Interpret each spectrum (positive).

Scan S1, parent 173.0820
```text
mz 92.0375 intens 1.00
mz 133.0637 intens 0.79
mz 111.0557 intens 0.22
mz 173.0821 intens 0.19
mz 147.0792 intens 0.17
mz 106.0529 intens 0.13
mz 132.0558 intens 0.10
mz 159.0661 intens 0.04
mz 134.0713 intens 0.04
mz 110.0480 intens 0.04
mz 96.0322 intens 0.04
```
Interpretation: Ion C9H9N4+; neutral C9H8N4, RDBE 8; structure open. RT = 7.7 min.
Assigned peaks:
92.0375 = C5H4N2+•
106.0529 = C6H6N2+•
132.0558 = C7H6N3+
133.0637 = C7H7N3+•
147.0792 = C8H9N3+•
159.0661 = C8H7N4+
173.0821 = precursor

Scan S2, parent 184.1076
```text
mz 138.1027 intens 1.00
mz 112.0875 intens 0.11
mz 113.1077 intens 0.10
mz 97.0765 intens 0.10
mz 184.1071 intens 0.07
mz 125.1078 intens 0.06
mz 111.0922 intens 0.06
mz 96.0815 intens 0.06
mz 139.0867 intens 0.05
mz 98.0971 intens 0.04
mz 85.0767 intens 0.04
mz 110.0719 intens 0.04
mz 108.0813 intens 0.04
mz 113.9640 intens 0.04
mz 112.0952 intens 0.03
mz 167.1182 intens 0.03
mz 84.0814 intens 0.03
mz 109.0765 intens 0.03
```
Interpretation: C8H14N3O2+; most likely C8H13N3O2 as [M+H]+. No structure assigned. Confidence 0.83. RT = 9.5 min.
Chance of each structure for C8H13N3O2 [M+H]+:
2-[2-(1H-imidazol-5-yl)ethylamino]propanoic acid, CC(NCCc1cnc[nH]1)C(=O)O, p=0.15
2-(dimethylamino)-3-(1H-imidazol-5-yl)propanoic acid, CN(C)C(Cc1cnc[nH]1)C(=O)O, p=0.03
2-(ethylamino)-3-(1H-imidazol-5-yl)propanoic acid, CCNC(Cc1cnc[nH]1)C(=O)O, p=0.03
other, p=0.79
Assigned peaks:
96.0815 = C6H10N+
97.0765 = C5H9N2+
98.0971 = C6H12N+
111.0922 = C6H11N2+
112.0875 = C5H10N3+
113.1077 = C6H13N2+
125.1078 = C7H13N2+
138.1027 = C7H12N3+
139.0867 = C7H11N2O+
184.1071 = precursor

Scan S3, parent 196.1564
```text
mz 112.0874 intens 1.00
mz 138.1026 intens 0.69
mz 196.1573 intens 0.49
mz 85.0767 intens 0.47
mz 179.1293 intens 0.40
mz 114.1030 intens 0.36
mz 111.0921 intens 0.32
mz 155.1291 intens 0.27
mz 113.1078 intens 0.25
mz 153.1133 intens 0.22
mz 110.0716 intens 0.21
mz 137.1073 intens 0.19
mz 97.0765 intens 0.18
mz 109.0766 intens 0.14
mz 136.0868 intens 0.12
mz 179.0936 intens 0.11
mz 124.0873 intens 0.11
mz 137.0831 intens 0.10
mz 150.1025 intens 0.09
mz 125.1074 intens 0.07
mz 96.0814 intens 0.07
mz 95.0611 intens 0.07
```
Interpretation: Ion formula C9H18N5+; adduct and structure open. Confidence 0.98. RT = 9.8 min.
Assigned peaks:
85.0767 = C4H9N2+
95.0611 = C5H7N2+
96.0814 = C6H10N+
97.0765 = C5H9N2+
109.0766 = C6H9N2+
110.0716 = C5H8N3+
111.0921 = C6H11N2+
112.0874 = C5H10N3+
113.1078 = C6H13N2+
114.1030 = C5H12N3+
125.1074 = C7H13N2+
137.1073 = C8H13N2+
138.1026 = C7H12N3+
150.1025 = C8H12N3+
153.1133 = C7H13N4+
155.1291 = C7H15N4+
179.1293 = C9H15N4+
196.1573 = precursor

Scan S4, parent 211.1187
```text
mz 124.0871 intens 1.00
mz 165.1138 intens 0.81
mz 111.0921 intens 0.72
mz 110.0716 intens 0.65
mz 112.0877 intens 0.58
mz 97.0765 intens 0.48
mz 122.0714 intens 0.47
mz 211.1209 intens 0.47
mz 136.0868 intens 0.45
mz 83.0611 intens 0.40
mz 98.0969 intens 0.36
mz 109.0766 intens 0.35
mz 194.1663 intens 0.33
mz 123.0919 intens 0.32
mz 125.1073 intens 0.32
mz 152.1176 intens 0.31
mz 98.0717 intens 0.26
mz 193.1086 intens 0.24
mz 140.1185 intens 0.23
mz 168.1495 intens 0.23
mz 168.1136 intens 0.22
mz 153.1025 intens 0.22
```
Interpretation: C9H15N4O2+; most likely C9H14N4O2 as [M+H]+. No structure assigned. Confidence 0.83. RT = 9.9 min.
Assigned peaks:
83.0611 = C4H7N2+
97.0765 = C5H9N2+
98.0717 = C4H8N3+
98.0969 = C6H12N+
109.0766 = C6H9N2+
110.0716 = C5H8N3+
111.0921 = C6H11N2+
112.0877 = C5H10N3+
123.0919 = C7H11N2+
125.1073 = C7H13N2+
140.1185 = C7H14N3+
153.1025 = C8H13N2O+
165.1138 = C8H13N4+
168.1136 = C8H14N3O+
193.1086 = C9H13N4O+
211.1209 = precursor

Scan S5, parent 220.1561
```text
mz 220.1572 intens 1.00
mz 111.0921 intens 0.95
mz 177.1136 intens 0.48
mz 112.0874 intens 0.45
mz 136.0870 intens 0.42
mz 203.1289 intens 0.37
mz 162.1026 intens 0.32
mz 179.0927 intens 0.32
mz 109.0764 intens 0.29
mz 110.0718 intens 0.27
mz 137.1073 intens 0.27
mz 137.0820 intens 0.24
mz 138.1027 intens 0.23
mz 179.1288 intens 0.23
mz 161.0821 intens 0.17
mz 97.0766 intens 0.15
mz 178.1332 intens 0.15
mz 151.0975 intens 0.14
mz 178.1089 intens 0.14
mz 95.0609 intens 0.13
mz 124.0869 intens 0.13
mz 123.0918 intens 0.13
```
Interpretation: Ion formula C11H18N5+; adduct and structure open. This ion alone may not settle the call. Confidence 0.97. RT = 10.2 min.
Assigned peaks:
95.0609 = C5H7N2+
97.0766 = C5H9N2+
109.0764 = C6H9N2+
110.0718 = C5H8N3+
111.0921 = C6H11N2+
112.0874 = C5H10N3+
123.0918 = C7H11N2+
137.1073 = C8H13N2+
138.1027 = C7H12N3+
151.0975 = C7H11N4+
161.0821 = C8H9N4+
162.1026 = C9H12N3+
178.1089 = C8H12N5+
179.1288 = C9H15N4+
203.1289 = C11H15N4+
220.1572 = precursor

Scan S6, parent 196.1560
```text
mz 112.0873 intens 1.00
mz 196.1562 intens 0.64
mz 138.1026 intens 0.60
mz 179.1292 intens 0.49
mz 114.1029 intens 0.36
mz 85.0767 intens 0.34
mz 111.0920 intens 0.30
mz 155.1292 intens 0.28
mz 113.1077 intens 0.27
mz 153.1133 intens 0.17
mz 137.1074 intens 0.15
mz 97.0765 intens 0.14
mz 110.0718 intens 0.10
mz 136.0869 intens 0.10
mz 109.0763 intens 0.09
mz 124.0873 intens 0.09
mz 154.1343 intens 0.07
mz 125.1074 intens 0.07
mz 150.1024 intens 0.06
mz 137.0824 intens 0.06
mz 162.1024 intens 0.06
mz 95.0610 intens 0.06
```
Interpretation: Ion formula C9H18N5+; adduct and structure open. Confidence 0.98. RT = 10.3 min.
Assigned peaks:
85.0767 = C4H9N2+
95.0610 = C5H7N2+
97.0765 = C5H9N2+
109.0763 = C6H9N2+
110.0718 = C5H8N3+
111.0920 = C6H11N2+
112.0873 = C5H10N3+
113.1077 = C6H13N2+
114.1029 = C5H12N3+
125.1074 = C7H13N2+
137.1074 = C8H13N2+
138.1026 = C7H12N3+
150.1024 = C8H12N3+
153.1133 = C7H13N4+
154.1343 = C8H16N3+
155.1292 = C7H15N4+
179.1292 = C9H15N4+
196.1562 = precursor

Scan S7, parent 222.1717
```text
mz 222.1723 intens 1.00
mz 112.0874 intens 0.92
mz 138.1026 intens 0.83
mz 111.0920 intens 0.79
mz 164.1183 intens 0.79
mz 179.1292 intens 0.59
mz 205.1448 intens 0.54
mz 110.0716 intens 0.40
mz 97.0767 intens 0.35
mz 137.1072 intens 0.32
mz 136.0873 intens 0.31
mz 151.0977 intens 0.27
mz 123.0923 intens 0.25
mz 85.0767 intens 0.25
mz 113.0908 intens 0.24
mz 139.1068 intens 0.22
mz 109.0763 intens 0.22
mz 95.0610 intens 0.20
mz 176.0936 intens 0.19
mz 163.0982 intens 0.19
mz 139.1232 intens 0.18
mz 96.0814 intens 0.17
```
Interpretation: Ion formula C11H20N5+; adduct and structure open. This ion alone may not settle the call. Confidence 0.93. RT = 10.9 min.
Assigned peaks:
85.0767 = C4H9N2+
95.0610 = C5H7N2+
96.0814 = C6H10N+
97.0767 = C5H9N2+
109.0763 = C6H9N2+
110.0716 = C5H8N3+
111.0920 = C6H11N2+
112.0874 = C5H10N3+
123.0923 = C7H11N2+
137.1072 = C8H13N2+
138.1026 = C7H12N3+
139.1232 = C8H15N2+
151.0977 = C7H11N4+
163.0982 = C8H11N4+
164.1183 = C9H14N3+
179.1292 = C9H15N4+
205.1448 = C11H17N4+
222.1723 = precursor

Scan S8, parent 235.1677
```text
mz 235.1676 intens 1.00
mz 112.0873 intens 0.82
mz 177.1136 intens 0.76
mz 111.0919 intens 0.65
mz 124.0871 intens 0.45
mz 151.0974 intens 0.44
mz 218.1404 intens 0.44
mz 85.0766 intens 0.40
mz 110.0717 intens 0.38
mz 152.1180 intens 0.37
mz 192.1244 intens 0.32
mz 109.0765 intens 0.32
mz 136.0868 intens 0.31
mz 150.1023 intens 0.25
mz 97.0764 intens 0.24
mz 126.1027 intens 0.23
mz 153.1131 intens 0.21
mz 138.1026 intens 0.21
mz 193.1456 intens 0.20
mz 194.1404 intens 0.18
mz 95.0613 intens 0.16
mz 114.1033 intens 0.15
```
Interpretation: Ion formula C11H19N6+; adduct and structure open. This ion alone may not settle the call. Confidence 0.92. RT = 11.0 min.
Assigned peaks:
85.0766 = C4H9N2+
95.0613 = C5H7N2+
97.0764 = C5H9N2+
109.0765 = C6H9N2+
110.0717 = C5H8N3+
111.0919 = C6H11N2+
112.0873 = C5H10N3+
114.1033 = C5H12N3+
126.1027 = C6H12N3+
138.1026 = C7H12N3+
150.1023 = C8H12N3+
151.0974 = C7H11N4+
152.1180 = C8H14N3+
153.1131 = C7H13N4+
192.1244 = C9H14N5+
193.1456 = C10H17N4+
194.1404 = C9H16N5+
218.1404 = C11H16N5+
235.1676 = precursor

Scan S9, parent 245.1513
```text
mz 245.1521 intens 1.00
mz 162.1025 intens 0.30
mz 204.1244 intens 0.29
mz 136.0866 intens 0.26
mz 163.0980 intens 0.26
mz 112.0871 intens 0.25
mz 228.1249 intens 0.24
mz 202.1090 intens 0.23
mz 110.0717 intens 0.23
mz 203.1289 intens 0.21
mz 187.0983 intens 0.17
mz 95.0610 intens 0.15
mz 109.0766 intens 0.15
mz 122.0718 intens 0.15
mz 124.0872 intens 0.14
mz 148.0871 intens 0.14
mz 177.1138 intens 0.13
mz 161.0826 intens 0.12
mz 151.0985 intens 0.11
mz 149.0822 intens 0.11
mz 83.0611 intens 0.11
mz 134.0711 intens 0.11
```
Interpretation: Ion formula C12H17N6+; adduct and structure open. This ion alone may not settle the call. Confidence 0.98. RT = 11.1 min.
Assigned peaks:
83.0611 = C4H7N2+
95.0610 = C5H7N2+
109.0766 = C6H9N2+
110.0717 = C5H8N3+
112.0871 = C5H10N3+
148.0871 = C8H10N3+
149.0822 = C7H9N4+
151.0985 = C7H11N4+
161.0826 = C8H9N4+
162.1025 = C9H12N3+
163.0980 = C8H11N4+
187.0983 = C10H11N4+
202.1090 = C10H12N5+
203.1289 = C11H15N4+
204.1244 = C10H14N5+
228.1249 = C12H14N5+
245.1521 = precursor

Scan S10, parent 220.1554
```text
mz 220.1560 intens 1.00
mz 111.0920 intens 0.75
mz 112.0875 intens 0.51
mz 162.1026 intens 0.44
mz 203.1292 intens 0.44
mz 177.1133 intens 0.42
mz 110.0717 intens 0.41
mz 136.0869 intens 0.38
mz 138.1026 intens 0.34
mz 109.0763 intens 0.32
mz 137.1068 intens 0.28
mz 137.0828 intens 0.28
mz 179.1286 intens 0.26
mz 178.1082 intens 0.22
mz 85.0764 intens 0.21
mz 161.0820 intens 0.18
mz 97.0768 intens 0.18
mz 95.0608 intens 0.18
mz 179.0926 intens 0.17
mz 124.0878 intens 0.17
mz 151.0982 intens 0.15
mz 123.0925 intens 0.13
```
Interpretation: Ion formula C11H18N5+; adduct and structure open. This ion alone may not settle the call. Confidence 0.96. RT = 11.4 min.
Assigned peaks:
85.0764 = C4H9N2+
95.0608 = C5H7N2+
97.0768 = C5H9N2+
109.0763 = C6H9N2+
110.0717 = C5H8N3+
111.0920 = C6H11N2+
112.0875 = C5H10N3+
123.0925 = C7H11N2+
137.1068 = C8H13N2+
138.1026 = C7H12N3+
151.0982 = C7H11N4+
161.0820 = C8H9N4+
162.1026 = C9H12N3+
178.1082 = C8H12N5+
179.1286 = C9H15N4+
203.1292 = C11H15N4+
220.1560 = precursor

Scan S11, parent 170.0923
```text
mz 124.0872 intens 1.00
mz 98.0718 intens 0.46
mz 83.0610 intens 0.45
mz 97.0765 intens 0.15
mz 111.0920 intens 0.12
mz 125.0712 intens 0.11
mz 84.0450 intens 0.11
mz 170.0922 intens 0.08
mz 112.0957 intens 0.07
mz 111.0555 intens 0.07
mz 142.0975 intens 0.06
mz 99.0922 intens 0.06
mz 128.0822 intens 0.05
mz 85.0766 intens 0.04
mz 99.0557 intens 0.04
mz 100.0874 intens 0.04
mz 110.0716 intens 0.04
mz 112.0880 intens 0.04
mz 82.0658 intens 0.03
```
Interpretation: C7H12N3O2+; most likely C7H11N3O2 as [M+H]+. No structure assigned. Confidence 0.83. RT = 11.9 min.
Assigned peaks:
83.0610 = C4H7N2+
84.0450 = C4H6NO+
85.0766 = C4H9N2+
97.0765 = C5H9N2+
98.0718 = C4H8N3+
99.0557 = C4H7N2O+
99.0922 = C5H11N2+
100.0874 = C4H10N3+
111.0555 = C5H7N2O+
111.0920 = C6H11N2+
125.0712 = C6H9N2O+
128.0822 = C5H10N3O+
142.0975 = C6H12N3O+
170.0922 = precursor

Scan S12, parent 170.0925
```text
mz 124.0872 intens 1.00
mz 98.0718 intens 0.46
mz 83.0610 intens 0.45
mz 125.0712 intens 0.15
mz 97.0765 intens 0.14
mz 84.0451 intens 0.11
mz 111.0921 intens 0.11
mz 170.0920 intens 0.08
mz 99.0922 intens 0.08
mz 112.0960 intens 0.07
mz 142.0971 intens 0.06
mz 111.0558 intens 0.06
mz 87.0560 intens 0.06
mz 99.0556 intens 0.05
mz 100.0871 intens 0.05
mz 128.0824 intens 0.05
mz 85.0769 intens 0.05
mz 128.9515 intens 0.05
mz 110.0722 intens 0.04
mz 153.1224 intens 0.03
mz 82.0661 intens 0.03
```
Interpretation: C7H12N3O2+; most likely C7H11N3O2 as [M+H]+. No structure assigned. Confidence 0.83. RT = 12.8 min.
Assigned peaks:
83.0610 = C4H7N2+
84.0451 = C4H6NO+
85.0769 = C4H9N2+
87.0560 = C3H7N2O+
97.0765 = C5H9N2+
98.0718 = C4H8N3+
99.0556 = C4H7N2O+
99.0922 = C5H11N2+
100.0871 = C4H10N3+
110.0722 = C5H8N3+
111.0558 = C5H7N2O+
111.0921 = C6H11N2+
125.0712 = C6H9N2O+
128.0824 = C5H10N3O+
142.0971 = C6H12N3O+
170.0920 = precursor

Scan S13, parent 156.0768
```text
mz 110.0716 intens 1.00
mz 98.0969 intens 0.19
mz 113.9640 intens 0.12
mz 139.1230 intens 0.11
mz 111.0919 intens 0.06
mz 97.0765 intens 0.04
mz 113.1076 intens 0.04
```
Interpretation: C6H10N3O2+; most likely C6H9N3O2 as [M+H]+. No structure assigned. Confidence 0.99. RT = 13.4 min.
Chance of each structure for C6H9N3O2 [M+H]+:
histidine, NC(Cc1c[nH]cn1)C(=O)O, p=0.29
2-(1H-imidazol-5-ylamino)propanoic acid, CC(Nc1cnc[nH]1)C(=O)O, p=0.08
other, p=0.63
Assigned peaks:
97.0765 = C5H9N2+
110.0716 = C5H8N3+

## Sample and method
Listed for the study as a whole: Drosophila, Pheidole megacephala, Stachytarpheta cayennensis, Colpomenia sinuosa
Instrument: Q Exactive
Sample: method: C18 reverse phase, positive mode, Q Exactive
Project: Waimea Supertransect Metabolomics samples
